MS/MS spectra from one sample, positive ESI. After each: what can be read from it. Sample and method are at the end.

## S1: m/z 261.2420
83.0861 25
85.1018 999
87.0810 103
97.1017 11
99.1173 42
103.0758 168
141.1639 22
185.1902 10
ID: Likely formula C15H32O3 ([M+H]+, ion C15H33O3+). Retention 10.5 min.
Structure candidates for C15H32O3 [M+H]+, most likely first: CCCCCCCCCCOCCOCC(C)O (in silico) 12% | something else 88%
Assigned peaks: m/z 85.1018 C6H13+ | m/z 87.0810 C5H11O+ | m/z 99.1173 C7H15+ | m/z 103.0758 C5H11O2+

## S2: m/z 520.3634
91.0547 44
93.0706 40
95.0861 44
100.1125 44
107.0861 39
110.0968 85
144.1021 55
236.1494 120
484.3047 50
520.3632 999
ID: LDGTS 20:5, C30H49NO6, [M+H]+; lyso-DGTS or lyso-DGTA betaine lipid by its class-specific fragments. The chain is known only by its carbons and double bonds. Retention 10.0 min.
Assigned peaks: m/z 91.0547 C7H7+ | m/z 93.0706 C7H9+ | m/z 95.0861 C7H11+ | m/z 100.1125 C6H14N+ | m/z 107.0861 C8H11+ | m/z 110.0968 C7H12N+ | m/z 144.1021 C7H14NO2+ | m/z 236.1494 C10H22NO5+ | m/z 520.3632 C30H50NO6+ (precursor)

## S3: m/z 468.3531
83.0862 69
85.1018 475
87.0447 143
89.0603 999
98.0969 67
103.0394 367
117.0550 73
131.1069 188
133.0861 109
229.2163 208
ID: Likely formula C23H46O8 ([M+NH4]+, ion C23H50NO8+). Likely class: Carboxylic acids and derivatives. Retention 10.4 min.
Structure candidates for C23H46O8 [M+NH4]+, most likely first: CCCCCCCCCCOCCOCCOCCOCCOCCOCC(=O)OC 18% | CCCCCCCCCCCOCCOCCOCCOCCOCCOCC(=O)O 15% | CCCCCCCCCCOCCOCCOCCOCCOCCOCCC(=O)O 6% | something else 61%
Assigned peaks: m/z 83.0862 C6H11+ | m/z 85.1018 C6H13+ | m/z 87.0447 C4H7O2+ | m/z 89.0603 C4H9O2+ | m/z 103.0394 C4H7O3+ | m/z 117.0550 C5H9O3+ | m/z 131.1069 C7H15O2+ | m/z 133.0861 C6H13O3+ | m/z 229.2163 C14H29O2+

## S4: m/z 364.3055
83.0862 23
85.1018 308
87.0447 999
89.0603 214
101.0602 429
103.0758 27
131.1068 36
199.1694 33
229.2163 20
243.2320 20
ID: Best ion formula, uncertain: C19H42NO5+. Retention 11.0 min.
Assigned peaks: m/z 85.1018 C6H13+ | m/z 87.0447 C4H7O2+ | m/z 101.0602 C5H9O2+

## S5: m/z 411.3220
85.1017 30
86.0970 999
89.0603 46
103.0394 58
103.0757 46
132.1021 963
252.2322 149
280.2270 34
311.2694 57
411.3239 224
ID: Composition C23H43N2O4+; not identified further. Likely class: Carboxylic acids and derivatives. Retention 10.3 min.
Assigned peaks: m/z 86.0970 C5H12N+ | m/z 103.0394 C4H7O3+ | m/z 103.0757 C5H11O2+ | m/z 132.1021 C6H14NO2+ | m/z 252.2322 C16H30NO+ | m/z 311.2694 C18H35N2O2+ | m/z 411.3239 C23H43N2O4+ (precursor)

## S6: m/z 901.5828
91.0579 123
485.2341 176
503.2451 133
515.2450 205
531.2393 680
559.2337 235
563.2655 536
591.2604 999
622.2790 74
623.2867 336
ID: Likely formula C56H76N4O6 ([M+H]+, ion C56H77N4O6+). Likely class: Tetrapyrroles and derivatives. Retention 11.0 min.
Assigned peaks: m/z 531.2393 C33H31N4O3+ | m/z 559.2337 C34H31N4O4+ | m/z 563.2655 C34H35N4O4+ | m/z 591.2604 C35H35N4O5+ | m/z 623.2867 C36H39N4O6+

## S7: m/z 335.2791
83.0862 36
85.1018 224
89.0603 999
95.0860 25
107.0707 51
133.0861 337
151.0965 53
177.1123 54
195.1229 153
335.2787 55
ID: Level 3: related to the [M+H]+ ion of Tetraethyleneglycol monobutyl ether, CCCCOCCOCCOCCOCCO, with +C6H12 (+84.0939 Da). Formula C18H38O5, [M+H]+. Treat the relationship as a lead only. Retention 10.4 min.
Assigned peaks: m/z 83.0862 C6H11+ | m/z 107.0707 C4H11O3+ | m/z 151.0965 C6H15O4+ | m/z 195.1229 C8H19O5+ | m/z 335.2787 C18H39O5+ (precursor)

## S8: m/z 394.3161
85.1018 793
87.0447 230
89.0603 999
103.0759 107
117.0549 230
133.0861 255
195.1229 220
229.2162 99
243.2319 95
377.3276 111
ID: Likely formula C20H40O6 ([M+NH4]+, ion C20H44NO6+). Likely class: Carboxylic acids and derivatives. Retention 10.9 min.
Assigned peaks: m/z 85.1018 C6H13+ | m/z 87.0447 C4H7O2+ | m/z 89.0603 C4H9O2+ | m/z 103.0759 C5H11O2+ | m/z 117.0549 C5H9O3+ | m/z 133.0861 C6H13O3+ | m/z 195.1229 C8H19O5+ | m/z 229.2162 C14H29O2+ | m/z 243.2319 C15H31O2+

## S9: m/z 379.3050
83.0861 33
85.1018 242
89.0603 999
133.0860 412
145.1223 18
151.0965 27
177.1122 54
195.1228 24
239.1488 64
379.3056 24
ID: Likely formula C20H42O6 ([M+H]+, ion C20H43O6+). Likely class: Organooxygen compounds. Retention 10.3 min.
Structure candidates for C20H42O6 [M+H]+, most likely first: 2-[2-[2-[2-(2-decoxyethoxy)ethoxy]ethoxy]ethoxy]ethanol, CCCCCCCCCCOCCOCCOCCOCCOCCO 43% | CCCCCCCCC(C)OCCOCCOCCOCCOCCO 17% | CCCCCCC(C)CCOCCOCCOCCOCCOCCO 4% | something else 36%
Assigned peaks: m/z 85.1018 C6H13+ | m/z 89.0603 C4H9O2+ | m/z 133.0860 C6H13O3+ | m/z 177.1122 C8H17O4+ | m/z 239.1488 C10H23O6+ | m/z 379.3056 C20H43O6+ (precursor)

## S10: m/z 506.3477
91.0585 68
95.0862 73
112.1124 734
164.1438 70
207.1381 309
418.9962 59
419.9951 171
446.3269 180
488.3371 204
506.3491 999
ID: Composition C29H48NO6+; not identified further. Retention 10.0 min.
Assigned peaks: m/z 95.0862 C7H11+ | m/z 112.1124 C7H14N+ | m/z 164.1438 C11H18N+ | m/z 207.1381 C13H19O2+ | m/z 446.3269 C27H44NO4+ loss of C2H4O2 | m/z 488.3371 C29H46NO5+ loss of H2O | m/z 506.3491 C29H48NO6+ (precursor)

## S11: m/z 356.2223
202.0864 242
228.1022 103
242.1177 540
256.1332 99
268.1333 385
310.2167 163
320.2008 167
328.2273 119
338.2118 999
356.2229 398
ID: Composition C22H30NO3+; not identified further. Retention 9.9 min.
Assigned peaks: m/z 202.0864 C12H12NO2+ | m/z 228.1022 C14H14NO2+ | m/z 242.1177 C15H16NO2+ | m/z 256.1332 C16H18NO2+ | m/z 268.1333 C17H18NO2+ loss of C5H12O | m/z 310.2167 C21H28NO+ loss of CH2O2 | m/z 320.2008 C22H26NO+ loss of 2 H2O | m/z 328.2273 C21H30NO2+ loss of CO | m/z 338.2118 C22H28NO2+ loss of H2O | m/z 356.2229 C22H30NO3+ (precursor)

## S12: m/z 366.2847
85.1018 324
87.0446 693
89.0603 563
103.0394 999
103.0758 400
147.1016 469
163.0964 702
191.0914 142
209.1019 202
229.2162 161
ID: Likely formula C18H36O6 ([M+NH4]+, ion C18H40NO6+). Retention 10.2 min.
Structure candidates for C18H36O6 [M+NH4]+, most likely first: 2-[2-[2-(2-decoxyethoxy)ethoxy]ethoxy]acetic acid, CCCCCCCCCCOCCOCCOCCOCC(=O)O 44% | something else 56%
Assigned peaks: m/z 85.1018 C6H13+ | m/z 87.0446 C4H7O2+ | m/z 89.0603 C4H9O2+ | m/z 103.0394 C4H7O3+ | m/z 103.0758 C5H11O2+ | m/z 147.1016 C7H15O3+ | m/z 163.0964 C7H15O4+ | m/z 191.0914 C8H15O5+ | m/z 209.1019 C8H17O6+ | m/z 229.2162 C14H29O2+

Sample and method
Source given for the study: environmental samples
MS platform: Q Exactive
Preparation in this study: Seawater dissolved organic matter extracted on PPL solid-phase cartridges; analysed by LC-MS/MS on a Q Exactive.
Sample: setting: coastal survey (SMART); material: seawater dissolved organic matter (PPL extract); extract: PPL solid phase extraction
Project: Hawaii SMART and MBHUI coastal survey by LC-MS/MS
Tags: DOM, Hawaii, Non-targeted LC-MS/MS
MassIVE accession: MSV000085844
